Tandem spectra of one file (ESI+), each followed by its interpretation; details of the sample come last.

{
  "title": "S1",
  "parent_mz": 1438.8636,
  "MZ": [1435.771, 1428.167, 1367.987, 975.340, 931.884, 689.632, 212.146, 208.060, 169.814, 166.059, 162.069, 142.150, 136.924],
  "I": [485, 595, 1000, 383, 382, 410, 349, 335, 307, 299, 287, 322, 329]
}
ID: No confident match or formula. Eluted at 9.9 min.

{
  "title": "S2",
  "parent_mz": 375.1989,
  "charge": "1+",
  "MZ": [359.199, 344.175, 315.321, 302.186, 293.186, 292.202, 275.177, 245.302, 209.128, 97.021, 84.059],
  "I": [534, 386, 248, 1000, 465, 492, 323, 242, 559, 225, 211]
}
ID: Unassigned. Eluted at 9.9 min.

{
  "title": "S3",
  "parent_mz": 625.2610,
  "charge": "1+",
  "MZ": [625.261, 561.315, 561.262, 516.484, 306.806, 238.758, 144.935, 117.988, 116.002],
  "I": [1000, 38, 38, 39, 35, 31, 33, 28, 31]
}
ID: No annotation. Eluted at 10.0 min.

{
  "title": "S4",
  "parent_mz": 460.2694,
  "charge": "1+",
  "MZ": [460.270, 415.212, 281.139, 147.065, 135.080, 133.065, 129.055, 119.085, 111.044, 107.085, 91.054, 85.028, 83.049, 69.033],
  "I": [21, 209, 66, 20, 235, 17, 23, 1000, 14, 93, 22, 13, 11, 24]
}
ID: Formula only (level 4): ion C26H38NO6+; adduct uncertain. Eluted at 10.0 min.

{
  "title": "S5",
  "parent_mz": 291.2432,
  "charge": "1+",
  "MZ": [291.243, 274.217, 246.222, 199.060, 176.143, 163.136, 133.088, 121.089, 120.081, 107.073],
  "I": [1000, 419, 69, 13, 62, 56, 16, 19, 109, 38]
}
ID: Likely formula C18H30N2O ([M+H]+, ion C18H31N2O+). Class: Pyridines and derivatives. Eluted at 10.2 min.

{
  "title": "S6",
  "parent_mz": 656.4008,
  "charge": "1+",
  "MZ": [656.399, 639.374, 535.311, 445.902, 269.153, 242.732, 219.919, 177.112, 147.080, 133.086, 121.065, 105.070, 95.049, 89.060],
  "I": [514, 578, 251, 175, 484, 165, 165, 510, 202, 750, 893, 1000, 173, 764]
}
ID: Likely formula C34H54O11 ([M+NH4]+, ion C34H58NO11+). Eluted at 10.2 min.
Chance of each structure for C34H54O11 [M+NH4]+: CC(c1ccccc1)c1ccc(OCCOCCOCCOCCOCCOCCOCCOCCOCCOCCO)cc1 (in silico): 11% | none of these: 89%

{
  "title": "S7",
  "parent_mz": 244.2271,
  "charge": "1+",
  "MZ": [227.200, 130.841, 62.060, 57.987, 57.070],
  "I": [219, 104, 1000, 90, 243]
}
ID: Fragments are those of a N-acylethanolamine. Mass fits NAE 12:0, C14H29NO2, as [M+H]+. Branching and the place of the chain on the backbone are not determined. Eluted at 10.4 min.

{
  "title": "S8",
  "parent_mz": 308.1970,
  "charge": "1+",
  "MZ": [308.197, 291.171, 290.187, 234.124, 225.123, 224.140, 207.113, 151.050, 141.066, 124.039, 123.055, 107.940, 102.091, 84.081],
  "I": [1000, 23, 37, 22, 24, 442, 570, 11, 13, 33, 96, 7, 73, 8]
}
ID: The ion is C16H26N3O3+. Eluted at 10.4 min.

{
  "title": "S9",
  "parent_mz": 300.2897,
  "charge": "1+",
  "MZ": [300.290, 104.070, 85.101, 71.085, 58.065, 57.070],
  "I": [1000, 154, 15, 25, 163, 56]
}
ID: Fragment formulas: 104.070 C4H10NO2+, 85.101 C6H13+, 71.085 C5H11+, 58.065 C3H8N+, 57.070 C4H9+. The ion is C18H38NO2+. Eluted at 10.6 min.
Chance of each structure: laurcetium, CCCCCCCCCCCC[N+](C)(C)CC(=O)OCC as [M]+: 6% | carboxymethyl-dimethyl-tetradecylazanium, CCCCCCCCCCCCCC[N+](C)(C)CC(=O)O as [M+H]+: 4% | none of these: 90%

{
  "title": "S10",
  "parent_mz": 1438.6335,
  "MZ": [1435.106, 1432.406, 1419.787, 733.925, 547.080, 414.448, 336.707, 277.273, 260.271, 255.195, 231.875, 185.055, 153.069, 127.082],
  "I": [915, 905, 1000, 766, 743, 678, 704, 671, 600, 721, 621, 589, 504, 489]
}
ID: No confident match or formula. Eluted at 10.6 min.

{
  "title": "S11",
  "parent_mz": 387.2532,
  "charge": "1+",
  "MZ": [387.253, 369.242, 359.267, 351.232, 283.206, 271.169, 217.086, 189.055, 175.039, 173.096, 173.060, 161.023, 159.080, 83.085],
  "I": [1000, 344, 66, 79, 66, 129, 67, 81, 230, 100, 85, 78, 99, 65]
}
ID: Ion formula probably C24H35O4+. Eluted at 10.6 min.

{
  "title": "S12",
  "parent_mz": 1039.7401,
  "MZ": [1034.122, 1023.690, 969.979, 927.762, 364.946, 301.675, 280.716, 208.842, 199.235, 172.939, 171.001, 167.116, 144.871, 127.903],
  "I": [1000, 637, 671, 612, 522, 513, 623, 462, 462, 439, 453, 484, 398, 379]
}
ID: No confident match or formula. Eluted at 10.8 min.

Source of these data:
Sample origin: Bifidobacterium longum
Mass spectrometer: Orbitrap Fusion Lumos
Preparation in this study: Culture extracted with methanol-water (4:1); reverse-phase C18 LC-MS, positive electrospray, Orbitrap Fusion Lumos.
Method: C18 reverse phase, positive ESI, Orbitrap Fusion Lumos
Material: culture
Treatment: GR-7 (bile salt hydrolase inhibitor) with cholic acid and deoxycholic acid
Extract: methanol-water (4:1)
Time: 8 hours
Title: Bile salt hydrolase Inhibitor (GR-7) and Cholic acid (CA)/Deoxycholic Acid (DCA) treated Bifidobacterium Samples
